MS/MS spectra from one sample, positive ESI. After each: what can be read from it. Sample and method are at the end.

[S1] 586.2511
69.070 16 C5H9+
88.039 15 C3H6NO2+
95.085 10 C7H11+
116.034 14 C4H6NO3+
134.045 76 C4H8NO4+
138.052 45 C5H9NNaO2+
194.079 103 C8H13NNaO3+
199.169 6
219.074 122 C9H12N2NaO3+
235.069 13 C9H12N2NaO4+
291.131 192 C13H20N2NaO4+
292.135 16
318.111 21 C20H16NO3+
349.166 22 C23H22N2Na+
367.126 178 C18H20N2NaO5+
367.176 11
368.129 16
369.141 11 C18H22N2NaO5+
383.121 17 C18H20N2NaO6+
439.183 127 C22H28N2NaO6+
440.186 13
466.193 40 C23H29N3NaO6+
489.199 19 C26H30N2NaO6+
514.193 86 C27H29N3NaO6+
515.197 15
530.186 11
558.255 15 C30H37N3NaO6+
586.250 999 C31H37N3NaO7+ (precursor)
Call: Likely formula C31H37N3O7 ([M+Na]+, ion C31H37N3NaO7+). Likely class: Peptidomimetics. RT = 375 s.
Candidates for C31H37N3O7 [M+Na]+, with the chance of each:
- CC1NC(=O)C(C(C)C)OC(=O)C(Cc2ccccc2)NC(=O)C(Cc2ccccc2)OC(=O)C2CCCN2C1=O (in silico), p=14%
- none of these, p=86%

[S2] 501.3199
55.054 30
69.070 55 C5H9+
71.085 153 C5H11+
81.070 49 C6H9+
93.070 36
95.085 41 C7H11+
97.101 37
99.080 57 C6H11O+
107.085 37
111.044 33
121.028 999 C7H5O2+
121.101 46
122.031 32
137.059 62 C8H9O2+
139.111 48 C9H15O+
159.080 29
195.003 62
213.127 52 C15H17O+
229.122 55 C15H17O2+
231.137 46 C15H19O2+
331.226 155 C21H31O3+
331.263 106 C22H35O2+
349.273 31
353.210 108 C23H29O3+
375.252 136 C23H35O4+
433.273 57 C29H37O3+
451.283 170 C29H39O4+
469.294 150 C29H41O5+
Call: Ion formula C30H45O6+; adduct and structure open. RT = 376 s

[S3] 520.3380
60.081 46 C3H10N+
86.060 40 C4H8NO+
86.096 142 C5H12N+
104.107 630 C5H14NO+
125.000 50 C2H6O4P+
184.073 999 C5H15NO4P+
185.076 26
306.279 27
337.273 27
479.275 49
502.328 47 C26H49NO6P+
520.340 147 C26H51NO7P+ (precursor)
Call: Fragments are those of a lysophosphatidylcholine. Mass fits LPC 18:2, C26H50NO7P, as [M+H]+. RT = 379 s

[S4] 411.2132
64.016 11
69.070 16
81.070 16
83.010 62 C2H4NaO2+
85.065 19 C5H9O+
95.085 23 C7H11+
105.070 72 C8H9+
107.085 11
109.101 15
113.059 12
119.085 19
133.101 11
145.101 12
147.117 81 C11H15+
163.036 167 C7H8NaO3+
173.132 10
182.117 19
189.163 18
211.146 14
214.107 30
251.179 10
269.190 74 C19H25O+
271.166 471 C16H24NaO2+
272.170 53
351.192 61 C21H28NaO3+
411.213 999 C23H32NaO5+ (precursor)
Call: Likely formula C23H32O5 ([M+Na]+, ion C23H32NaO5+). RT = 380 s.
Candidates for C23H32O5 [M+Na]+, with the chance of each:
- Tricycloalternarene b, CC(=O)OCC(C)=CCCC(C)C1=CCC2(C)OC3=C(CC12)C(=O)C(O)CC3, p=11%
- none of these, p=89%

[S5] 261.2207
67.054 85 C5H7+
79.054 64 C6H7+
81.070 145 C6H9+
93.070 117 C7H9+
95.085 126 C7H11+
105.070 57 C8H9+
107.085 122 C8H11+
109.101 99 C8H13+
119.085 75 C9H11+
121.101 201
131.085 98 C10H11+
133.101 102 C10H13+
135.117 180 C10H15+
145.101 104 C11H13+
147.117 103 C11H15+
149.132 133 C11H17+
159.116 100 C12H15+
161.132 138 C12H17+
163.148 181 C12H19+
173.132 137 C13H17+
177.091 77
177.163 75 C13H21+
187.148 97 C14H19+
205.085 73
217.085 71
243.210 619 C18H27+
244.214 68
261.221 999 C18H29O+ (precursor)
Call: Ion formula C18H29O+; adduct and structure open. RT = 381 s

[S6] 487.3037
67.054 291 C5H7+
69.070 149 C5H9+
85.065 255 C5H9O+
95.049 999 C6H7O+
97.065 287 C6H9O+
107.085 192 C8H11+
109.065 141 C7H9O+
111.080 210 C7H11O+
113.059 452 C6H9O2+
119.085 119 C9H11+
121.101 128
265.158 185 C19H21O+
267.174 822 C19H23O+
268.177 119
285.184 127 C19H25O2+
295.205 386 C21H27O+
297.221 378 C21H29O+
321.242 180 C20H33O3+
391.262 888 C27H35O2+
392.265 155
409.272 688 C27H37O3+
410.277 160
427.282 197 C27H39O4+
445.293 220 C27H41O5+
446.296 142
451.284 332 C29H39O4+
469.297 233
487.303 687 C29H43O6+ (precursor)
Call: Ion formula C29H43O6+; adduct and structure open. RT = 382 s.
Candidates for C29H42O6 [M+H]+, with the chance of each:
- CC(=O)OCC1(C)CCC2(OC3CC4C5CCC6=CC(=O)CCC6(C)C5CCC4(C)C3(O)C2C)O1 (in silico), p=7%
- CC(=O)OCC1(C)CCC2(OC3CC4C5CCC6CC(=O)CCC6(C)C5CC(=O)C4(C)C3C2C)O1, p=6%
- none of these, p=87%

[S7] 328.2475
55.018 320 C3H3O+
55.054 191 C4H7+
67.054 253 C5H7+
69.070 165 C5H9+
81.070 313 C6H9+
83.085 131 C6H11+
93.070 155 C7H9+
95.049 163 C6H7O+
95.085 344 C7H11+
97.101 160 C7H13+
107.085 192 C8H11+
109.101 809 C8H13+
119.085 182 C9H11+
121.028 125 C7H5O2+
121.101 197
125.096 999 C8H13O+
133.101 222 C10H13+
135.117 105 C10H15+
145.101 160 C11H13+
147.117 176 C11H15+
151.111 163 C10H15O+
159.117 119 C12H15+
177.127 140 C12H17O+
189.164 137
275.201 233 C18H27O2+
293.213 244
311.163 196
311.200 215
Call: Likely formula C18H30O4 ([M+NH4]+, ion C18H34NO4+). Likely class: Fatty Acyls. RT = 384 s

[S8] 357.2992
55.054 239 C4H7+
57.070 354 C4H9+
67.054 417 C5H7+
69.070 621 C5H9+
71.085 244 C5H11+
79.054 149 C6H7+
81.070 658 C6H9+
83.085 629 C6H11+
85.101 175 C6H13+
93.070 305 C7H9+
95.085 816 C7H11+
97.065 226 C6H9O+
97.101 494 C7H13+
107.085 315 C8H11+
109.101 470 C8H13+
111.117 218 C8H15+
121.101 979
123.117 218 C9H15+
135.117 791 C10H15+
149.132 400 C11H17+
151.148 142 C11H19+
163.148 166 C12H19+
191.106 142
247.242 872 C18H31+
265.252 999 C18H33O+
339.288 811 C21H39O3+
340.291 140
357.299 139 C21H41O4+ (precursor)
Call: Ion formula C21H41O4+; adduct and structure open. Likely class: Glycerolipids. RT = 385 s

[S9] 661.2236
81.070 10 C6H9+
209.153 9 C13H21O2+
387.046 13 C20H12NaO7+
401.097 12
402.106 15
429.091 25
457.199 17 C29H29O5+
467.182 14 C28H28NaO5+
471.105 20 C25H20NaO8+
485.193 74 C28H30NaO6+
486.196 11
489.114 17 C25H22NaO9+
490.121 13
495.176 16 C29H28NaO6+
513.188 77 C29H30NaO7+
514.193 15
523.170 11 C30H28NaO7+
531.165 10
541.182 38 C30H30NaO8+
542.185 10
545.214 49 C30H34NaO8+
555.195 14
573.208 170 C31H34NaO9+
574.212 28
601.202 43 C32H34NaO10+
602.204 9
633.227 22 C33H38NaO11+
661.223 999 C34H38NaO12+ (precursor)
Call: [M+Na]+ of C34H38O12; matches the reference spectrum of CC(=O)OC1(C)C(=O)C2=COC3(C=C2C(=C2C(=O)C(C)(OC(C)=O)C(=O)C4=COC5(CCCC(C)O5)CC42)C1=O)CCCC(C)O3. RT = 386 s

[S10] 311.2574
55.054 190 C4H7+
67.054 671 C5H7+
69.070 423 C5H9+
79.054 274 C6H7+
81.070 999 C6H9+
83.085 320 C6H11+
93.070 655 C7H9+
95.085 881 C7H11+
97.101 190 C7H13+
107.085 647 C8H11+
109.101 482 C8H13+
119.085 195 C9H11+
121.101 793
123.117 214 C9H15+
131.085 351 C10H11+
133.101 230 C10H13+
135.080 343 C9H11O+
135.117 446 C10H15+
145.101 285 C11H13+
149.096 679 C10H13O+
159.116 216 C12H15+
163.111 324 C11H15O+
177.164 207 C13H21+
219.210 478 C16H27+
243.210 526 C18H27+
261.221 630 C18H29O+
293.210 405
293.247 277 C19H33O2+
Call: Ion formula C19H35O3+; adduct and structure open. RT = 389 s

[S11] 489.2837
57.070 179 C4H9+
67.054 100 C5H7+
69.070 847 C5H9+
81.070 149 C6H9+
83.085 276 C6H11+
93.070 115 C7H9+
95.085 212 C7H11+
107.085 317 C8H11+
109.101 101 C8H13+
119.086 101 C9H11+
121.101 132
123.116 118 C9H15+
125.132 92 C9H17+
145.101 103 C11H13+
147.117 99 C11H15+
163.148 109 C12H19+
193.085 138 C11H13O3+
203.106 213 C13H15O2+
219.101 108 C13H15O3+
299.201 104 C20H27O2+
311.128 114
329.138 408 C19H21O5+
347.148 999 C19H23O6+
348.151 116
392.065 134
448.124 102
453.258 122
471.269 291
Call: Ion formula C28H41O7+; adduct and structure open. RT = 389 s

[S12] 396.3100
57.034 65 C3H5O+
67.054 51 C5H7+
69.070 103 C5H9+
71.085 564 C5H11+
81.070 129 C6H9+
83.085 44 C6H11+
93.070 60 C7H9+
95.085 135 C7H11+
99.080 757 C6H11O+
107.085 66 C8H11+
109.101 72 C8H13+
119.085 64 C9H11+
121.101 83
123.117 51 C9H15+
133.101 43 C10H13+
135.117 76 C10H15+
147.116 62 C11H15+
155.106 58 C9H15O2+
159.117 58 C12H15+
161.132 71 C12H17+
213.111 53 C11H17O4+
217.195 41 C16H25+
235.169 102 C15H23O2+
253.195 58
315.231 51 C21H31O2+
333.241 223 C21H33O3+
351.252 999 C21H35O4+
352.256 139
Call: Ion formula C23H42NO4+; adduct and structure open. RT = 395 s

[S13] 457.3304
69.070 146 C5H9+
71.085 469 C5H11+
81.070 118 C6H9+
83.085 67 C6H11+
85.065 53 C5H9O+
93.070 61 C7H9+
95.085 102 C7H11+
107.085 89 C8H11+
109.101 63 C8H13+
119.085 55 C9H11+
121.101 64
123.117 49 C9H15+
125.096 211 C8H13O+
133.101 49 C10H13+
135.080 48 C9H11O+
149.096 52 C10H13O+
161.096 78 C11H13O+
171.080 62 C12H11O+
173.096 74 C12H13O+
201.090 58 C13H13O2+
203.106 872 C13H15O2+
204.110 65
243.137 53 C16H19O2+
407.293 111 C28H39O2+
411.288 353 C27H39O3+
412.292 60
439.320 999 C29H43O3+
440.324 206
Call: Ion formula C29H45O4+; adduct and structure open. RT = 396 s

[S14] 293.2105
55.054 50 C4H7+
67.054 67 C5H7+
69.070 32
79.054 111 C6H7+
81.033 199 C5H5O+
81.070 174 C6H9+
83.049 60 C5H7O+
83.085 150 C6H11+
91.054 53 C7H7+
93.070 62 C7H9+
95.049 210 C6H7O+
95.085 58 C7H11+
105.070 67 C8H9+
107.085 88 C8H11+
109.065 790 C7H9O+
110.068 30
119.085 47 C9H11+
121.101 29
131.085 25
137.060 999 C8H9O2+
138.063 38
147.117 79 C11H15+
165.127 457 C11H17O+
229.086 44
257.080 185
275.091 34
275.200 176 C18H27O2+
293.211 413 C18H29O3+ (precursor)
Call: Ion formula C18H29O3+; adduct and structure open. RT = 400 s

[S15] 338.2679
55.054 76 C4H7+
57.034 58 C3H5O+
57.070 43 C4H9+
67.054 105 C5H7+
69.070 129 C5H9+
79.054 59 C6H7+
81.070 200 C6H9+
83.085 133 C6H11+
91.054 32
93.070 73 C7H9+
95.049 52 C6H7O+
95.085 165 C7H11+
97.101 61 C7H13+
105.070 34
107.085 71 C8H11+
109.065 184 C7H9O+
109.101 108 C8H13+
119.085 42 C9H11+
121.101 53
123.116 46 C9H15+
135.117 39
137.059 466 C8H9O2+
147.117 55 C11H15+
165.127 260 C11H17O+
240.967 81
275.200 114 C18H27O2+
293.211 999 C18H29O3+
294.213 107
Call: Ion formula C20H36NO3+; adduct and structure open. RT = 400 s

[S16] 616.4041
67.054 53 C5H7+
69.070 43 C5H9+
79.054 42 C6H7+
81.070 107 C6H9+
82.065 80 C5H8N+
83.085 72 C6H11+
85.028 37
93.070 61 C7H9+
94.065 131 C6H8N+
95.049 47 C6H7O+
95.085 81 C7H11+
98.096 44 C6H12N+
108.081 50 C7H10N+
109.101 43 C8H13+
120.081 74 C8H10N+
126.091 231 C7H12NO+
138.091 999 C8H12NO+
139.095 37
156.102 214 C8H14NO2+
263.236 46 C18H31O+
280.263 87 C18H34NO+
372.325 80 C25H42NO+
388.320 208 C25H42NO2+
400.320 91
418.331 162 C26H44NO3+
436.341 415 C26H46NO4+
437.344 61
598.396 36
Call: Ion formula C32H58NO10+; adduct and structure open. RT = 403 s

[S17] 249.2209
55.055 119 C4H7+
57.070 71 C4H9+
67.054 203 C5H7+
69.070 236 C5H9+
79.054 103 C6H7+
81.033 228 C5H5O+
81.070 247 C6H9+
83.049 90 C5H7O+
93.070 122 C7H9+
95.049 235 C6H7O+
95.085 170 C7H11+
97.101 104 C7H13+
105.070 78 C8H9+
107.085 104 C8H11+
109.101 155 C8H13+
121.101 95
123.117 86 C9H15+
133.101 120 C10H13+
150.062 97
151.112 380 C10H15O+
165.127 100 C11H17O+
176.095 89
185.101 187
194.106 251
208.116 176
217.122 75
231.210 74 C17H27+
249.221 999 C17H29O+ (precursor)
Call: Ion formula C17H29O+; adduct and structure open. RT = 405 s

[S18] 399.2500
55.054 314 C4H7+
57.070 720 C4H9+ from *CCCC
59.049 74 C3H7O+
71.085 64 C5H11+
81.070 94 C6H9+
83.085 358 C6H11+
95.085 134 C7H11+
98.984 180 H4O4P+
101.096 452 C6H13O+ from *CCOCCCC
105.070 67 C8H9+
107.085 61 C8H11+
119.085 269 C9H11+
120.089 63
121.101 62
143.010 168 C2H8O5P+
145.101 81 C11H13+
151.075 144 C9H11O2+
155.106 93 C9H15O2+
159.116 64 C12H15+
169.085 149 C9H13O3+
188.056 64
199.073 999 C6H16O5P+
200.092 80
201.112 107 C10H17O4+
201.163 140 C15H21+
299.161 458 C12H28O6P+ from *OP(=O)(OCCOCCCC)OCCOCCCC
335.206 81
399.249 78 C18H40O7P+ (precursor)
Call: C18H39O7P, seen as [M+H]+; assigned to Tri(butoxyethyl)phosphate, CCCCOCCOP(=O)(OCCOCCCC)OCCOCCCC. Likely class: Organic phosphoric acids and derivatives. RT = 406 s.
Candidates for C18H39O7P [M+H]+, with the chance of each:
- Tri(butoxyethyl)phosphate, CCCCOCCOP(=O)(OCCOCCCC)OCCOCCCC, p=91%
- none of these, p=9%

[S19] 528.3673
57.070 136 C4H9+
67.054 52 C5H7+
69.070 652 C5H9+
81.070 122 C6H9+
83.085 207 C6H11+
88.039 143 C3H6NO2+
95.085 68 C7H11+
107.085 67 C8H11+
109.101 69 C8H13+
121.101 71
125.132 112 C9H17+
134.045 260 C4H8NO4+
135.117 65 C10H15+
149.132 62 C11H17+
157.101 229 C12H13+
159.117 187 C12H15+
168.139 62 C10H18NO+
186.149 999 C10H20NO2+
200.164 141 C11H22NO2+
253.195 107 C19H25+
269.189 52 C19H25O+
271.206 192 C19H27O+
280.154 82 C15H22NO4+
326.304 80 C20H40NO2+
377.319 544 C28H41+
378.323 67
395.330 255 C28H43O+
487.232 60
Call: Tentative composition C32H50NO5+. Another ion of the same compound would help confirm this. RT = 407 s

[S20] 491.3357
67.054 39
85.065 115 C5H9O+
95.049 50 C6H7O+
95.085 26
109.101 25
113.059 107 C6H9O2+
121.101 26
133.101 77 C10H13+
147.116 329 C11H15+
161.132 22
203.106 42 C13H15O2+
267.174 50 C19H23O+
271.205 131 C19H27O+
281.189 190
282.192 22
299.200 999 C20H27O2+
300.203 107
329.247 70 C22H33O2+
331.226 595 C21H31O3+
332.230 66
415.283 161 C26H39O4+
416.287 25
423.287 25
441.299 78 C28H41O4+
451.274 28
473.325 367 C29H45O5+
474.329 56
491.336 86 C29H47O6+ (precursor)
Call: Ion formula C29H47O6+; adduct and structure open. RT = 409 s

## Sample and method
Organism or sample type: Alternaria
Acquired on: Q Exactive
Preparation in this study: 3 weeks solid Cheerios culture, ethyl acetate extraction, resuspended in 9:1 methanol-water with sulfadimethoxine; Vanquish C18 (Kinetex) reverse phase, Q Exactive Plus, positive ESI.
Time: 3 weeks
Material: fungal culture extract
Method: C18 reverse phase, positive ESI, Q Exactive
Extract: ethyl acetate
Data set: Chemical and Genetic Fungal Diversity
